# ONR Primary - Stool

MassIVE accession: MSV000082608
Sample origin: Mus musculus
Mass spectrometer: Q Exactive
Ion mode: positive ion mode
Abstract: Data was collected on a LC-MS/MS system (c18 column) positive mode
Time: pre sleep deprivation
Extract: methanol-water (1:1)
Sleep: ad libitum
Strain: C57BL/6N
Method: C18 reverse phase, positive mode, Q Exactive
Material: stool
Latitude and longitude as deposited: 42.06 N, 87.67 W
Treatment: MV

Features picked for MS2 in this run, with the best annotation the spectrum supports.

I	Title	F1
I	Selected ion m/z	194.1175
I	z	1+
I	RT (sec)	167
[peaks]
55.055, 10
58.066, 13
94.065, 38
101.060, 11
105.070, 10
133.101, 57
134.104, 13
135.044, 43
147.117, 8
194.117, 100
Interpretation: Composition C11H16NO2+; not identified further.
Peak formulas, by exact mass: 194.117 C11H16NO2+ precursor; 135.044 C8H7O2+; 133.101 C10H13+; 105.070 C8H9+; 101.060 C5H9O2+; 94.065 C6H8N+; 58.066 C3H8N+; 55.055 C4H7+

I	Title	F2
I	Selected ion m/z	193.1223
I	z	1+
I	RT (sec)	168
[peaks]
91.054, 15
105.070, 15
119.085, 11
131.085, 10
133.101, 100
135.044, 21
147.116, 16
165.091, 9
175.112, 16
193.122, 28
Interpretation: Composition C12H17O2+; not identified further.
Peak formulas, by exact mass: 193.122 C12H17O2+ precursor; 175.112 C12H15O+; 165.091 C10H13O2+; 147.116 C11H15+; 135.044 C8H7O2+; 133.101 C10H13+; 131.085 C10H11+; 119.085 C9H11+; 105.070 C8H9+; 91.054 C7H7+
Candidates for C12H16O2 [M+H]+, with the chance of each: CC(=O)OC1CC2CC1C1CC=CC21 (21%); C=C(C)C1C=CC2(C)OC(=O)CC2C1 (6%); other (73%)

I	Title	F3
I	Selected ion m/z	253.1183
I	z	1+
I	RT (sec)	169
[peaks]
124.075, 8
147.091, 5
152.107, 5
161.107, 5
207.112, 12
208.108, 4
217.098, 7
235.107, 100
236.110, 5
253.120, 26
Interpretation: C12H17N2O4+; most likely C12H16N2O4 as [M+H]+. No structure assigned.
Peak formulas, by exact mass: 253.120 C12H17N2O4+ precursor; 235.107 C12H15N2O3+; 207.112 C11H15N2O2+; 161.107 C10H13N2+; 152.107 C9H14NO+; 147.091 C9H11N2+; 124.075 C7H10NO+
Candidates for C12H16N2O4 [M+H]+, with the chance of each: 3-ethyl-2,5-pyrazinedipropanoic acid, CCc1nc(CCC(=O)O)cnc1CCC(=O)O (32%); Cc1nc(CCC(=O)O)c(C)nc1CCC(=O)O (13%); OCC1Cc2nc3c(nc2CO1)C(CO)OCC3 (5%); other (50%)

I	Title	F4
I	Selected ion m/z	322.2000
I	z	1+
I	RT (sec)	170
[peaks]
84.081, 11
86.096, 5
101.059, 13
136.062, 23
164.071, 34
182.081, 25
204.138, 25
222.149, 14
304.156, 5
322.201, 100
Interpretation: Composition C18H28NO4+; not identified further.
Peak formulas, by exact mass: 322.201 C18H28NO4+ precursor; 222.149 C13H20NO2+; 204.138 C13H18NO+; 182.081 C9H12NO3+; 164.071 C9H10NO2+; 101.059 C5H9O2+; 86.096 C5H12N+; 84.081 C5H10N+

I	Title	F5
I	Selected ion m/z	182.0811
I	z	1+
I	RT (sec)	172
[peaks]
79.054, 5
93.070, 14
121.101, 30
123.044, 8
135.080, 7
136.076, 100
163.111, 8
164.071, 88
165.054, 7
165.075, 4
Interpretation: Composition C9H12NO3+; not identified further. May be an in-source fragment of F4.
Peak formulas, by exact mass: 165.054 C9H9O3+; 164.071 C9H10NO2+; 136.076 C8H10NO+; 123.044 C7H7O2+; 93.070 C7H9+; 79.054 C6H7+

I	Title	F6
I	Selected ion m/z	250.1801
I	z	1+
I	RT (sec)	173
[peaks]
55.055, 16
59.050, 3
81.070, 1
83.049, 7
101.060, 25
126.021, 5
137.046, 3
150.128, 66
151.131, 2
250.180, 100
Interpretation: Composition C15H24NO2+; not identified further.
Peak formulas, by exact mass: 250.180 C15H24NO2+ precursor; 150.128 C10H16N+; 101.060 C5H9O2+; 83.049 C5H7O+; 55.055 C4H7+

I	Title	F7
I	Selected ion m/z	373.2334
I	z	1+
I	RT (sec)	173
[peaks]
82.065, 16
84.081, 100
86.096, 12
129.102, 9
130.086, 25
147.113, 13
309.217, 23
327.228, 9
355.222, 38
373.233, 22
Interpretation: C18H33N2O6+; most likely C18H32N2O6 as [M+H]+. No structure assigned.
Peak formulas, by exact mass: 373.233 C18H33N2O6+ precursor; 355.222 C18H31N2O5+; 327.228 C17H31N2O4+; 309.217 C17H29N2O3+; 147.113 C6H15N2O2+; 130.086 C6H12NO2+; 129.102 C6H13N2O+; 86.096 C5H12N+; 84.081 C5H10N+; 82.065 C5H8N+

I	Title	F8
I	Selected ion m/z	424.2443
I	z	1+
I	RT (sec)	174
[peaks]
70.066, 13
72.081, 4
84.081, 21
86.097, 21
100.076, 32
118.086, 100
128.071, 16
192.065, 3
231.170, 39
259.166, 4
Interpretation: C21H34N3O6+; most likely C21H33N3O6 as [M+H]+. No structure assigned.
Peak formulas, by exact mass: 259.166 C12H23N2O4+; 231.170 C11H23N2O3+; 128.071 C6H10NO2+; 118.086 C5H12NO2+; 100.076 C5H10NO+; 86.097 C5H12N+; 84.081 C5H10N+; 72.081 C4H10N+; 70.066 C4H8N+

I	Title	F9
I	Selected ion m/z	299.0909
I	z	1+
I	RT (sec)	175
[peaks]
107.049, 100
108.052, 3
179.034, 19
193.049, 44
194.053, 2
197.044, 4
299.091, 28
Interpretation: C17H15O5+; most likely C17H14O5 as [M+H]+. No structure assigned. Likely class: Benzopyrans.
Peak formulas, by exact mass: 299.091 C17H15O5+ precursor; 197.044 C9H9O5+; 193.049 C10H9O4+; 179.034 C9H7O4+; 107.049 C7H7O+

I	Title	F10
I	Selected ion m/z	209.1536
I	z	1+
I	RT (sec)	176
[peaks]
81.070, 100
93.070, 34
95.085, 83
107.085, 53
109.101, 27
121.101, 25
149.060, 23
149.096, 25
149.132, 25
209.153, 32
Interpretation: Composition C13H21O2+; not identified further.
Peak formulas, by exact mass: 209.153 C13H21O2+ precursor; 149.132 C11H17+; 149.096 C10H13O+; 121.101 C9H13+; 109.101 C8H13+; 107.085 C8H11+; 95.085 C7H11+; 93.070 C7H9+; 81.070 C6H9+

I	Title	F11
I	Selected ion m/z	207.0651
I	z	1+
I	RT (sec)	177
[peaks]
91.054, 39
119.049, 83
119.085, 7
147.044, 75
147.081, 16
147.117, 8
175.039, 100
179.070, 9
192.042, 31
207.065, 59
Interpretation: [M+H-H2O]+, C11H12O5, Oc1c(OC)cc(C=CC(=O)O)cc1OC, Sinapic acid [level 2].
Peak formulas, by exact mass: 207.065 C11H11O4+ precursor; 192.042 C10H8O4+•; 179.070 C10H11O3+; 175.039 C10H7O3+; 147.044 C9H7O2+ coumaroyl acylium; 119.049 C8H7O+; 91.054 C7H7+ benzyl/tropylium

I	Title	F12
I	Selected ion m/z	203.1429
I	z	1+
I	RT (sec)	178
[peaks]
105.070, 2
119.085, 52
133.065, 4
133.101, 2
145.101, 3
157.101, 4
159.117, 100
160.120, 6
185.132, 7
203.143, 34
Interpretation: Composition C14H19O+; not identified further.
Peak formulas, by exact mass: 203.143 C14H19O+ precursor; 185.132 C14H17+; 159.117 C12H15+; 119.085 C9H11+

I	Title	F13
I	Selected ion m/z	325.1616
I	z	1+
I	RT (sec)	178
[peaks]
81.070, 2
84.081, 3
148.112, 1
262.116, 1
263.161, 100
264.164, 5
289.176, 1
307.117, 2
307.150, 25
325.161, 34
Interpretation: C15H26NaO6+; most likely C15H26O6 as [M+Na]+. No structure assigned.
Peak formulas, by exact mass: 325.161 C15H26NaO6+ precursor; 307.150 C15H24NaO5+; 263.161 C14H24NaO3+

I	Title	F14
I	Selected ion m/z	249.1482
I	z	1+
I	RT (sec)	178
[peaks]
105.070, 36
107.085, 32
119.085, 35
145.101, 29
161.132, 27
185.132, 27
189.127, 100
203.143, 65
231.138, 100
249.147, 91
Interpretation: Composition C15H21O3+; not identified further.
Peak formulas, by exact mass: 249.147 C15H21O3+ precursor; 231.138 C15H19O2+; 203.143 C14H19O+; 189.127 C13H17O+; 185.132 C14H17+; 161.132 C12H17+; 145.101 C11H13+; 119.085 C9H11+; 107.085 C8H11+; 105.070 C8H9+

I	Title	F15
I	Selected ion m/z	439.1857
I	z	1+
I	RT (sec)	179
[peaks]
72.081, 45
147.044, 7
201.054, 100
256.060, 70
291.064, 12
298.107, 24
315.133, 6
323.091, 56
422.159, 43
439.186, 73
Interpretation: Best ion formula, uncertain: C24H27N2O6+.
Peak formulas, by exact mass: 439.186 C24H27N2O6+ precursor; 422.159 C24H24NO6+; 323.091 C19H15O5+; 315.133 C17H19N2O4+; 298.107 C17H16NO4+; 291.064 C18H11O4+; 256.060 C14H10NO4+; 201.054 C12H9O3+; 147.044 C9H7O2+; 72.081 C4H10N+

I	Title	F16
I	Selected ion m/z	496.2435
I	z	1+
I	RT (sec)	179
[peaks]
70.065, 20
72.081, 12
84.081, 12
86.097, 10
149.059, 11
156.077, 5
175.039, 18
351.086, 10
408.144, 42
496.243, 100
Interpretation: C27H34N3O6+; most likely C27H33N3O6 as [M+H]+. No structure assigned.
Peak formulas, by exact mass: 496.243 C27H34N3O6+ precursor; 408.144 C23H22NO6+; 351.086 C20H15O6+; 175.039 C10H7O3+; 156.077 C6H10N3O2+; 149.059 C9H9O2+; 86.097 C5H12N+; 84.081 C5H10N+; 72.081 C4H10N+; 70.065 C4H8N+
Candidates for C27H33N3O6 [M+H]+, with the chance of each: COc1c2ccc(c1OC)Oc1cc(ccc1O)C=CC(=O)NCCCNCCCCNC(=O)C=C2 (9%); COc1ccc2cc1Oc1cc(cc(OC)c1O)C=CC(=O)NCCCCNCCCNC(=O)C=C2 (6%); COc1cc2ccc1Oc1cc(cc(OC)c1O)C=CC(=O)NCCCCNCCCNC(=O)C=C2 (in silico) (4%); COc1cc2ccc1Oc1cc(cc(OC)c1O)C=CC(=O)NCCCNCCCCNC(=O)C=C2 (in silico) (3%); other (78%)

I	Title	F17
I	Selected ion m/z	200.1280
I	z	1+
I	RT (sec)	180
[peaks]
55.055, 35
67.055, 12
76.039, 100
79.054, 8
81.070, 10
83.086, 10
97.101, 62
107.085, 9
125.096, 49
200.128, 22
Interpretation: Composition C10H18NO3+; not identified further.
Peak formulas, by exact mass: 200.128 C10H18NO3+ precursor; 125.096 C8H13O+; 107.085 C8H11+; 97.101 C7H13+; 83.086 C6H11+; 81.070 C6H9+; 79.054 C6H7+; 76.039 C2H6NO2+; 67.055 C5H7+; 55.055 C4H7+

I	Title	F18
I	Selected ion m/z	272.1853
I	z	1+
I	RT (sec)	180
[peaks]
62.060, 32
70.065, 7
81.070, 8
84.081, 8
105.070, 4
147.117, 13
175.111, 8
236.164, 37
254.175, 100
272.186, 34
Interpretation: C14H26NO4+; most likely C14H25NO4 as [M+H]+. No structure assigned.
Peak formulas, by exact mass: 272.186 C14H26NO4+ precursor; 254.175 C14H24NO3+; 236.164 C14H22NO2+; 175.111 C12H15O+; 147.117 C11H15+; 105.070 C8H9+; 84.081 C5H10N+; 81.070 C6H9+; 70.065 C4H8N+; 62.060 C2H8NO+

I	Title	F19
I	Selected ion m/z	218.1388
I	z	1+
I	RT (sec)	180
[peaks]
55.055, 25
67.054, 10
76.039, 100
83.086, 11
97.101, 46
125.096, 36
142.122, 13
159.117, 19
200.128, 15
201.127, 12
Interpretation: Composition C10H20NO4+; not identified further.
Peak formulas, by exact mass: 200.128 C10H18NO3+; 142.122 C8H16NO+; 125.096 C8H13O+; 97.101 C7H13+; 83.086 C6H11+; 76.039 C2H6NO2+; 67.054 C5H7+; 55.055 C4H7+

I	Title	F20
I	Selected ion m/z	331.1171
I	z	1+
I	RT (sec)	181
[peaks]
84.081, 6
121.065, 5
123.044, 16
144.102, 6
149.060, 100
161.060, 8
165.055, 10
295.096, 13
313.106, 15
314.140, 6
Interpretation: C18H19O6+; most likely C18H18O6 as [M+H]+. No structure assigned. Likely class: Furanoid lignans.
Peak formulas, by exact mass: 313.106 C18H17O5+; 295.096 C18H15O4+; 165.055 C9H9O3+; 161.060 C10H9O2+; 149.060 C9H9O2+; 123.044 C7H7O2+; 121.065 C8H9O+
Candidates for C18H18O6 [M+H]+, with the chance of each: 3,4-bis[(3,4-dihydroxyphenyl)methyl]oxolan-2-one, O=C1OCC(Cc2ccc(O)c(O)c2)C1Cc1ccc(O)c(O)c1 (13%); O=C1OCC(Cc2cc(O)cc(O)c2)C1Cc1cc(O)cc(O)c1 (in silico) (6%); other (81%)

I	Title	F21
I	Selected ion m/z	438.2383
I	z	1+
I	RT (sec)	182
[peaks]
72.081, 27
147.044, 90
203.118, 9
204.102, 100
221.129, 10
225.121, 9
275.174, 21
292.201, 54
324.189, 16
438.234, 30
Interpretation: Formula C25H31N3O4, ion [M+H]+. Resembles Dicoumaroyl Spermidine (O=C(C=Cc1ccc(O)cc1)NCCCCNCCCNC(=O)C=Cc1ccc(O)cc1) but not peak for peak; possibly an isomer.
Peak formulas, by exact mass: 438.234 C25H32N3O4+ precursor; 292.201 C16H26N3O2+; 275.174 C16H23N2O2+; 221.129 C12H17N2O2+; 204.102 C12H14NO2+; 203.118 C12H15N2O+; 147.044 C9H7O2+; 72.081 C4H10N+

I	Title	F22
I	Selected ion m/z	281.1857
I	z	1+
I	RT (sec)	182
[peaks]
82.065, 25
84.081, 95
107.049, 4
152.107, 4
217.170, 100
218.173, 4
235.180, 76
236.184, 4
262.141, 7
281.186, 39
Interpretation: Best ion formula, uncertain: C15H25N2O3+.
Peak formulas, by exact mass: 281.186 C15H25N2O3+ precursor; 235.180 C14H23N2O+; 217.170 C14H21N2+; 107.049 C7H7O+; 84.081 C5H10N+; 82.065 C5H8N+

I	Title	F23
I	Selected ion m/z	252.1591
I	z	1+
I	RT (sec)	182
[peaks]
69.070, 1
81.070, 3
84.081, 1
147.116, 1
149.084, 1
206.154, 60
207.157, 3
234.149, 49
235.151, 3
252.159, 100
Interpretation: C14H22NO3+; most likely C14H21NO3 as [M+H]+. No structure assigned.
Peak formulas, by exact mass: 252.159 C14H22NO3+ precursor; 234.149 C14H20NO2+; 206.154 C13H20NO+; 81.070 C6H9+
Candidates for C14H21NO3 [M+H]+, with the chance of each: CC(C)CC(NCCc1ccc(O)cc1)C(=O)O (10%); 8-(5-hydroxy-6-methyl-2-pyridinyl)octanoic acid, Cc1nc(CCCCCCCC(=O)O)ccc1O (6%); 2-[(2-hydroxy-2-phenylethyl)amino]-4-methylpentanoic acid, CC(C)CC(NCC(O)c1ccccc1)C(=O)O (5%); other (79%)

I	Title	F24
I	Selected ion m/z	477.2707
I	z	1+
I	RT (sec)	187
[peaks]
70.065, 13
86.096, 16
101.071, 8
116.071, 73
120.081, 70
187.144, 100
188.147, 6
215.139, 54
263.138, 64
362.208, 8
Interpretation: C24H37N4O6+; most likely C24H36N4O6 as [M+H]+. No structure assigned. Likely class: Polypeptides.
Peak formulas, by exact mass: 263.138 C14H19N2O3+; 215.139 C10H19N2O3+; 187.144 C9H19N2O2+; 120.081 C8H10N+; 116.071 C5H10NO2+; 101.071 C4H9N2O+; 86.096 C5H12N+; 70.065 C4H8N+
Candidates for C24H36N4O6 [M+H]+, with the chance of each: CCC(C)C(NC(=O)C(N)C(C)O)C(=O)NC(Cc1ccccc1)C(=O)N1CCCC1C(=O)O (in silico) (19%); CC(C)CC(NC(=O)C(N)C(C)O)C(=O)NC(Cc1ccccc1)C(=O)N1CCCC1C(=O)O (in silico) (3%); other (78%)

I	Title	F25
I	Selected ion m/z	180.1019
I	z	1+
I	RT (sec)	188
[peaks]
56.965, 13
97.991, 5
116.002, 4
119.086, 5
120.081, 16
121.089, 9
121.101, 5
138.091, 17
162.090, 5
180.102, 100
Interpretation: Composition C10H14NO2+; not identified further.
Peak formulas, by exact mass: 180.102 C10H14NO2+ precursor; 162.090 C10H12NO+; 138.091 C8H12NO+; 121.101 C9H13+; 121.089 C8H11N+•; 120.081 C8H10N+; 119.086 C9H11+

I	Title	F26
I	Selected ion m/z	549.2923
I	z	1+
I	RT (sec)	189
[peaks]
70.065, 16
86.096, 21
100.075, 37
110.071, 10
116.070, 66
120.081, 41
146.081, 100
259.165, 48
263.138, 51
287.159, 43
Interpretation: Composition C27H41N4O8+; not identified further.
Peak formulas, by exact mass: 287.159 C13H23N2O5+; 263.138 C14H19N2O3+; 259.165 C12H23N2O4+; 146.081 C6H12NO3+; 120.081 C8H10N+; 116.070 C5H10NO2+; 110.071 C5H8N3+; 100.075 C5H10NO+; 86.096 C5H12N+; 70.065 C4H8N+

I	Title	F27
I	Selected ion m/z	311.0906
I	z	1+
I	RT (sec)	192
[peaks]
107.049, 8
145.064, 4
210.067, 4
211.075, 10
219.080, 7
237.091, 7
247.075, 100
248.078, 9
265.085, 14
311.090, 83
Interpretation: C18H15O5+; most likely C18H14O5 as [M+H]+. No structure assigned.
Peak formulas, by exact mass: 311.090 C18H15O5+ precursor; 265.085 C17H13O3+; 247.075 C17H11O2+; 237.091 C16H13O2+; 219.080 C16H11O+; 211.075 C14H11O2+; 107.049 C7H7O+

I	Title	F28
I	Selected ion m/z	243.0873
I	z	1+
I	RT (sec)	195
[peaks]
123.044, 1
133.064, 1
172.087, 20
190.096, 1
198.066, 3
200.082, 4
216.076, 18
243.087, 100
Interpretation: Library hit: lumichrome; C12H10N4O2; [M+H]+; Cc1cc2nc3[nH]c(=O)[nH]c(=O)c3nc2cc1C.
Peak formulas, by exact mass: 243.087 C12H11N4O2+ precursor; 216.076 C11H10N3O2+; 200.082 C11H10N3O+; 198.066 C11H8N3O+; 172.087 C10H10N3+

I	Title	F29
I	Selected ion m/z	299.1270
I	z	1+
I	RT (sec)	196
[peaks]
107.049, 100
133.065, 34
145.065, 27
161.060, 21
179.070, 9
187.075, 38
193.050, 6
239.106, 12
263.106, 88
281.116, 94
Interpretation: Formula C18H18O4, ion [M+H]+. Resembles Enterolactone (O=C1OCC(Cc2cccc(O)c2)C1Cc1cccc(O)c1) but not peak for peak; possibly an isomer.
Peak formulas, by exact mass: 281.116 C18H17O3+; 263.106 C18H15O2+; 239.106 C16H15O2+; 187.075 C12H11O2+; 179.070 C10H11O3+; 161.060 C10H9O2+; 145.065 C10H9O+; 133.065 C9H9O+; 107.049 C7H7O+

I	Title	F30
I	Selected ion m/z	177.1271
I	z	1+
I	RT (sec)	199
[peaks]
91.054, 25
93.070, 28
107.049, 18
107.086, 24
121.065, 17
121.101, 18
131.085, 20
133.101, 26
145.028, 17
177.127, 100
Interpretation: Composition C12H17O+; not identified further.
Peak formulas, by exact mass: 177.127 C12H17O+ precursor; 133.101 C10H13+; 131.085 C10H11+; 121.101 C9H13+; 121.065 C8H9O+; 107.086 C8H11+; 107.049 C7H7O+; 93.070 C7H9+; 91.054 C7H7+

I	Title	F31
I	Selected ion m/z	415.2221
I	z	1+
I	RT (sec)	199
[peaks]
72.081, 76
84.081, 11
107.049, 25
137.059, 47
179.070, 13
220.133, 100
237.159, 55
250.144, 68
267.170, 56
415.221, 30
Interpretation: C23H31N2O5+; most likely C23H30N2O5 as [M+H]+. No structure assigned. Likely class: Phenols.
Peak formulas, by exact mass: 415.221 C23H31N2O5+ precursor; 267.170 C14H23N2O3+; 250.144 C14H20NO3+; 237.159 C13H21N2O2+; 220.133 C13H18NO2+; 179.070 C10H11O3+; 137.059 C8H9O2+; 107.049 C7H7O+; 84.081 C5H10N+; 72.081 C4H10N+
Candidates for C23H30N2O5 [M+H]+, with the chance of each: COc1cc(CCC(=O)NCCCCNC(=O)CCc2ccc(O)cc2)ccc1O (in silico) (21%); other (79%)

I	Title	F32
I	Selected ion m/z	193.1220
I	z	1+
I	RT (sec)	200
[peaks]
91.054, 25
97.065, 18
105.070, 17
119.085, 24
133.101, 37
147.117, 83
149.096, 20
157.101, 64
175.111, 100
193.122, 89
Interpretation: Composition C12H17O2+; not identified further.
Peak formulas, by exact mass: 193.122 C12H17O2+ precursor; 175.111 C12H15O+; 157.101 C12H13+; 149.096 C10H13O+; 147.117 C11H15+; 133.101 C10H13+; 119.085 C9H11+; 105.070 C8H9+; 97.065 C6H9O+; 91.054 C7H7+

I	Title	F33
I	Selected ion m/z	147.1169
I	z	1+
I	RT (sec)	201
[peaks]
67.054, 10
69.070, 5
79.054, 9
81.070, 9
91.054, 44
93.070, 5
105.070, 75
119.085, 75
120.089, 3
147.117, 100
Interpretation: Composition C11H15+; not identified further.
Peak formulas, by exact mass: 147.117 C11H15+ precursor; 119.085 C9H11+; 105.070 C8H9+; 93.070 C7H9+; 91.054 C7H7+; 81.070 C6H9+; 79.054 C6H7+; 69.070 C5H9+; 67.054 C5H7+

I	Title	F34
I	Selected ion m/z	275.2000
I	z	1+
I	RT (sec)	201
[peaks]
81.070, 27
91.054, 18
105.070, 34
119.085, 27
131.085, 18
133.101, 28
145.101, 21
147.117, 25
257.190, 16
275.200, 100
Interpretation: Formula only (level 4): ion C18H27O2+; adduct uncertain.
Peak formulas, by exact mass: 275.200 C18H27O2+ precursor; 257.190 C18H25O+; 147.117 C11H15+; 145.101 C11H13+; 133.101 C10H13+; 131.085 C10H11+; 119.085 C9H11+; 105.070 C8H9+; 91.054 C7H7+; 81.070 C6H9+

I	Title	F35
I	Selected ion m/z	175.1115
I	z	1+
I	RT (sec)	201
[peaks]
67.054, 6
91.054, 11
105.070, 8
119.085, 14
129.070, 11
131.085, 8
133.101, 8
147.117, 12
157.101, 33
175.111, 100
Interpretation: Composition C12H15O+; not identified further. Possibly formed in the source.
Peak formulas, by exact mass: 175.111 C12H15O+ precursor; 157.101 C12H13+; 147.117 C11H15+; 133.101 C10H13+; 131.085 C10H11+; 129.070 C10H9+; 119.085 C9H11+; 105.070 C8H9+; 91.054 C7H7+; 67.054 C5H7+

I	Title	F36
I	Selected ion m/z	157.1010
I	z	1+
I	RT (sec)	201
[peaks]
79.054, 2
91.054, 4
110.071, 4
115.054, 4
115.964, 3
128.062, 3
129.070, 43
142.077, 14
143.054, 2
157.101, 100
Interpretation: Composition C12H13+; not identified further.
Peak formulas, by exact mass: 157.101 C12H13+ precursor; 142.077 C11H10+•; 129.070 C10H9+; 115.054 C9H7+; 91.054 C7H7+; 79.054 C6H7+

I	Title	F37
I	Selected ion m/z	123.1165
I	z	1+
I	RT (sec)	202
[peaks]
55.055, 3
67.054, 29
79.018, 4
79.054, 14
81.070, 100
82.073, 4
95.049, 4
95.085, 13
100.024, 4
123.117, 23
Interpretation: Composition C9H15+; not identified further. Possibly formed in the source.
Peak formulas, by exact mass: 123.117 C9H15+ precursor; 95.085 C7H11+; 81.070 C6H9+; 79.054 C6H7+; 67.054 C5H7+

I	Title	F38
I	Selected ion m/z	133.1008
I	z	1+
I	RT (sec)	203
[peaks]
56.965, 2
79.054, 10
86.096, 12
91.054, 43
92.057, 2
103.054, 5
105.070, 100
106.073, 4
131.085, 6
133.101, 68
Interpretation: Level 4: C10H13+. Possibly an in-source product of F32.
Peak formulas, by exact mass: 133.101 C10H13+ precursor; 105.070 C8H9+; 103.054 C8H7+; 91.054 C7H7+; 79.054 C6H7+
